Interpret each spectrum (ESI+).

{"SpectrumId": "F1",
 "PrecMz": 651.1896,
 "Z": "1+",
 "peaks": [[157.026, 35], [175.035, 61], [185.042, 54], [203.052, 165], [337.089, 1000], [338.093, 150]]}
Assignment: Composition C28H36NaO16+; not identified further. Estimated probability 0.98. Elutes at 1.0 min.
Annotated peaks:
- m/z 203.052 C6H12NaO6+
- m/z 185.042 C6H10NaO5+
- m/z 175.035 C8H8NaO3+

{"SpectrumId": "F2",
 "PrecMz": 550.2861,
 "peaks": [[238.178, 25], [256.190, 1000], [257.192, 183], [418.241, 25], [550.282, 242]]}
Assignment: Unassigned. Elutes at 2.6 min.

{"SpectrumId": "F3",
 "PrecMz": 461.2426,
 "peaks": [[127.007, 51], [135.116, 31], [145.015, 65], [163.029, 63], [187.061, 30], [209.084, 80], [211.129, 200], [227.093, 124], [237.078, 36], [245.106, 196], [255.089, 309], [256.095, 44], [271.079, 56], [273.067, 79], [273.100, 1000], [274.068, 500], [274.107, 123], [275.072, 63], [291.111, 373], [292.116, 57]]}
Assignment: No annotation. Elutes at 2.4 min.

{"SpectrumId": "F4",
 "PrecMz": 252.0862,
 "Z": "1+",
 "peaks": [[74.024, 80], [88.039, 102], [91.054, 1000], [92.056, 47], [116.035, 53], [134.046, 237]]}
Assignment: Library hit: Phenylacetylaspartic acid; C12H13NO5; [M+H]+; O=C(O)CC(NC(=O)Cc1ccccc1)C(=O)O. Elutes at 2.4 min.
Annotated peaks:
- m/z 91.054 C7H7+ benzyl/tropylium
- m/z 88.039 C3H6NO2+
- m/z 74.024 C2H4NO2+

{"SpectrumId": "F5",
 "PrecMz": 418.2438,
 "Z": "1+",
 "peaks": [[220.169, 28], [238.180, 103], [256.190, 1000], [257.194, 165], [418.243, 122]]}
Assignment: Likely formula C20H35NO8 ([M+H]+, ion C20H36NO8+). Estimated probability 0.93. Elutes at 1.7 min.
Annotated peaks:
- m/z 418.243 C20H36NO8+ precursor
- m/z 256.190 C14H26NO3+
- m/z 238.180 C14H24NO2+

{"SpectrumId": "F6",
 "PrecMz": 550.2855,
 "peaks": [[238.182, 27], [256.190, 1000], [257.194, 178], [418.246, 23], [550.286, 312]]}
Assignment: Not annotated. Elutes at 2.6 min.

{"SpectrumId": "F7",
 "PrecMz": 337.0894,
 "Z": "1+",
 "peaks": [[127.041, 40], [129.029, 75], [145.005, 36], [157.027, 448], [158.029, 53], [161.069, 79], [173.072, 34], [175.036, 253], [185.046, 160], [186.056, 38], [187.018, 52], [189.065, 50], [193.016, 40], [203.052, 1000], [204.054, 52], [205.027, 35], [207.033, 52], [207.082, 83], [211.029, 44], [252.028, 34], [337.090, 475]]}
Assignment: Likely formula C14H18O8 ([M+Na]+, ion C14H18NaO8+). Another ion of the same compound would help confirm this. Estimated probability 0.92. Elutes at 1.0 min.
Annotated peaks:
- m/z 337.090 C14H18NaO8+ precursor
- m/z 203.052 C6H12NaO6+
- m/z 175.036 C8H8NaO3+
- m/z 157.027 C8H6NaO2+

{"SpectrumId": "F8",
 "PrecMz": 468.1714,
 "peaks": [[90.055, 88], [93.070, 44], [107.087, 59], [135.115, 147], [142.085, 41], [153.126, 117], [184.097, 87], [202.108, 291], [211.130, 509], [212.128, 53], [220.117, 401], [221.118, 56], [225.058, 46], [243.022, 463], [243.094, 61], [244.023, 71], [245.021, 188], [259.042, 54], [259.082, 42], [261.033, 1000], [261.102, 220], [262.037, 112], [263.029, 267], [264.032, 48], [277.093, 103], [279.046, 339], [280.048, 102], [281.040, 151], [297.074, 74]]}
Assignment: Unassigned. Elutes at 2.7 min.

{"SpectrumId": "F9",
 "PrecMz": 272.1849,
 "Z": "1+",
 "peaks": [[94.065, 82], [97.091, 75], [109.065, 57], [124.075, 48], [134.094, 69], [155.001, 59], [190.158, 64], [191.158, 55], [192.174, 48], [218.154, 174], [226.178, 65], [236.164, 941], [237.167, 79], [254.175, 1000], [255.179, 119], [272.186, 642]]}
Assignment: Likely formula C14H25NO4 ([M+H]+, ion C14H26NO4+). Estimated probability 0.88. Elutes at 1.6 min.
Annotated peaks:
- m/z 272.186 C14H26NO4+ precursor
- m/z 254.175 C14H24NO3+ loss of H2O
- m/z 236.164 C14H22NO2+ loss of 2 H2O
- m/z 218.154 C14H20NO+ loss of 3 H2O
- m/z 192.174 C13H22N+ loss of CH4O4
- m/z 190.158 C13H20N+ loss of CH6O4
- m/z 124.075 C7H10NO+
- m/z 109.065 C7H9O+
- m/z 94.065 C6H8N+

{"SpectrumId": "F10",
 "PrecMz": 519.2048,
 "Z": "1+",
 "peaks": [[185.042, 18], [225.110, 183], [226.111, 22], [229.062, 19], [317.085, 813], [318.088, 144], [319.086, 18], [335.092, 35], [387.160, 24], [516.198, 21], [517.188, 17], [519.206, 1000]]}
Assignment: Composition C21H36NaO13+; not identified further. Estimated probability 0.96. Elutes at 3.0 min.
Annotated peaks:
- m/z 519.206 C21H36NaO13+ precursor
- m/z 335.092 C11H20NaO10+
- m/z 225.110 C10H18NaO4+

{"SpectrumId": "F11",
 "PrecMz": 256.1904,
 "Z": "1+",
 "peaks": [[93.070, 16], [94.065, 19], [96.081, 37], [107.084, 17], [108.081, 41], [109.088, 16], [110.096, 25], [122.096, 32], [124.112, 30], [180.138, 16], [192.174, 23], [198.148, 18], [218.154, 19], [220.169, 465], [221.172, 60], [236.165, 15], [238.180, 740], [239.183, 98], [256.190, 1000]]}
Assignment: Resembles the [M+H]+ spectrum of delta-Undecalactone (CCCCCCC1CCCC(=O)O1, m/z 185.1536); the precursor differs by +C3H5NO. That gives C14H25NO3 ([M+H]+). The scaffold is a hypothesis. Elutes at 2.7 min.
Annotated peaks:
- m/z 256.190 C14H26NO3+ precursor
- m/z 238.180 C14H24NO2+ loss of H2O
- m/z 220.169 C14H22NO+ loss of 2 H2O
- m/z 180.138 C11H18NO+ loss of C3H8O2
- m/z 93.070 C7H9+

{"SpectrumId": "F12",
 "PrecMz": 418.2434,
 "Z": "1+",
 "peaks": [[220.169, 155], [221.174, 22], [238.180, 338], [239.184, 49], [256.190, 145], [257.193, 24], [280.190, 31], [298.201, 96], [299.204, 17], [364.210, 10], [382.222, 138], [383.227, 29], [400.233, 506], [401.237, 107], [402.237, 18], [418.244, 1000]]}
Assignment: Tentative composition C20H36NO8+. Estimated probability 0.82. Elutes at 1.2 min.
Annotated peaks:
- m/z 418.244 C20H36NO8+ precursor
- m/z 400.233 C20H34NO7+ loss of H2O
- m/z 382.222 C20H32NO6+ loss of 2 H2O
- m/z 298.201 C16H28NO4+
- m/z 280.190 C16H26NO3+
- m/z 256.190 C14H26NO3+
- m/z 238.180 C14H24NO2+
- m/z 220.169 C14H22NO+

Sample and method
Source given for the study: food metagenome
Instrument: maXis
Study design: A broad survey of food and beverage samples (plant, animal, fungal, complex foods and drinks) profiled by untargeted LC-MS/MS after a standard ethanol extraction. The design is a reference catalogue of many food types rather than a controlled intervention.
Sample metadata: method: C18 reverse phase UHPLC, ESI positive, Bruker maXis impact HD; material: Papaya_raw; setting: solid material, frozen; food category: food_source_plant; extract: ethanol-water (19:1)
Dataset: GFOP - Food - Beverage - Data set 1
Tags: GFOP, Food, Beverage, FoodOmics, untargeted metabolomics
